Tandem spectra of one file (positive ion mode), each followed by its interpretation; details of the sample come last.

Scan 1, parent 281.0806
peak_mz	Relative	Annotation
235.0751	999	C16H11O2+
179.0846	519	C14H11+
207.0802	490	C15H11O+
178.0770	389	C14H10+•
191.0847	203	C15H11+
236.0791	173
208.0839	70
180.0887	50
218.0712	42
189.0692	34
165.0680	34
192.0886	32
190.0756	30
Identity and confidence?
The ion is C17H13O4+. Estimated probability 1.00. Retention 232 s.

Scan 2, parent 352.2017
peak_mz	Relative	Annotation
130.0640	999	C9H8N+
198.1276	272	C14H16N+
284.1401	187
170.0595	169	C11H8NO+
131.0678	91
183.1060	83
199.1298	76
207.0653	73
296.1396	54	C17H18N3O2+
132.0797	53	C9H10N+
171.0892	43
159.0910	36	C10H11N2+
156.0775	35
109.1010	34
155.0784	32
Which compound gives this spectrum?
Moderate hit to Deoxybrevianamide E, C=CC(C)(C)c1[nH]c2ccccc2c1CC1NC(=O)C2CCCN2C1=O; C21H25N3O2 as [M+H]+. The formula is firmer than the structure. Class: Organic acids and derivatives / Carboxylic acids and derivatives. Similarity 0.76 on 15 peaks. Retention 234 s.

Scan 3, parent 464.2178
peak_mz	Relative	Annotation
131.0486	999	C9H7O+
200.1065	388	C13H14NO+
228.1018	223	C14H14NO2+
132.0522	109
201.1097	56
103.0528	35
229.1046	34
What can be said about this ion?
The ion is C26H30N3O5+. Class: Carboxylic acids and derivatives. Estimated probability 0.93. Retention 235 s.

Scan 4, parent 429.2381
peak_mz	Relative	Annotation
178.0495	999	C9H8NO3+
386.2328	197	C23H32NO4+
189.1637	190	C14H21+
368.2222	163	C23H30NO3+
221.0553	129	C10H9N2O4+
204.0299	121
429.2377	113	C24H33N2O5+ precursor
160.0400	102
179.0529	98
190.1683	71
191.1790	69	C14H23+
207.1741	56	C14H23O+
133.1001	55	C10H13+
162.0547	54	C9H8NO2+
427.2873	54
394.1989	51	C24H28NO4+
411.2275	50	C24H31N2O4+
135.1159	49	C10H15+
150.0553	49	C8H8NO2+
412.2187	46
387.2344	44
119.0848	39
369.2249	39
206.0801	32
350.2134	31
What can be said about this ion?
Ion C24H33N2O5+, likely [M+H]+ of C24H32N2O5; structure open. Class: Isoindoles and derivatives. Estimated probability 0.99. Retention 237 s.

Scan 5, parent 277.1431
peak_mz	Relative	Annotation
159.0436	999	C10H7O2+
207.0649	976	C11H11O4+
177.0542	532	C10H9O3+
208.0687	129
160.0468	102
103.0536	95	C8H7+
91.0538	66	C7H7+
178.0575	65
131.0482	47	C9H7O+
179.0686	47	C10H11O3+
What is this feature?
Ion C16H21O4+, likely [M+H]+ of C16H20O4; structure open. Class: Isocoumarans. Estimated probability 0.97. Retention 238 s.
Candidates for C16H20O4 [M+H]+, with the chance of each: CCC(C)=CCc1c(O)c2c(c(C)c1OC)COC2=O (in silico) (0.23) | something else (0.77)

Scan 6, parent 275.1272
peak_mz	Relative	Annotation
207.0649	999	C11H11O4+
159.0434	985	C10H7O2+
177.0541	561	C10H9O3+
160.0465	95
208.0685	95
103.0538	85	C8H7+
91.0536	80	C7H7+
131.0479	59	C9H7O+
178.0575	54
179.0695	52	C10H11O3+
105.0329	36
What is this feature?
The ion is C16H19O4+. Class: Isocoumarans. Estimated probability 1.00. Retention 240 s.

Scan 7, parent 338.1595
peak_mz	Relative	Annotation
207.0649	999	C11H11O4+ from *Cc1c(O)c2c(c(C)c1OC)COC2=O
159.0437	175	C10H7O2+
208.0684	143
177.0539	122	C10H9O3+
195.0649	58	C10H11O4+ from *c1c(O)c2c(c(C)c1OC)COC2=O
275.1285	45
157.1330	34
Annotation?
[M+NH4]+ of mycophenolic acid (C17H20O6); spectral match. COc1c(C)c2c(c(O)c1CC=C(C)CCC(=O)O)C(=O)OC2. Retention 241 s.

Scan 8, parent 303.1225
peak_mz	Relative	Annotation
207.0650	999	C11H11O4+
159.0434	550	C10H7O2+
177.0542	347	C10H9O3+
208.0685	94
160.0465	50
195.0646	33
178.0588	31
103.0538	30
What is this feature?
The ion is C17H19O5+. Class: Isocoumarans. Estimated probability 1.00. Retention 242 s.

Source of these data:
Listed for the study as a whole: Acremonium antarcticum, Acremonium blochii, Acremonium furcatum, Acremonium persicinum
Acquired on: impact HD
Preparation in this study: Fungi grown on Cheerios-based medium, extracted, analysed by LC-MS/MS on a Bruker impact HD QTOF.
Medium: Cheerios-based medium
Method: LC-MS/MS, Bruker impact HD
Title: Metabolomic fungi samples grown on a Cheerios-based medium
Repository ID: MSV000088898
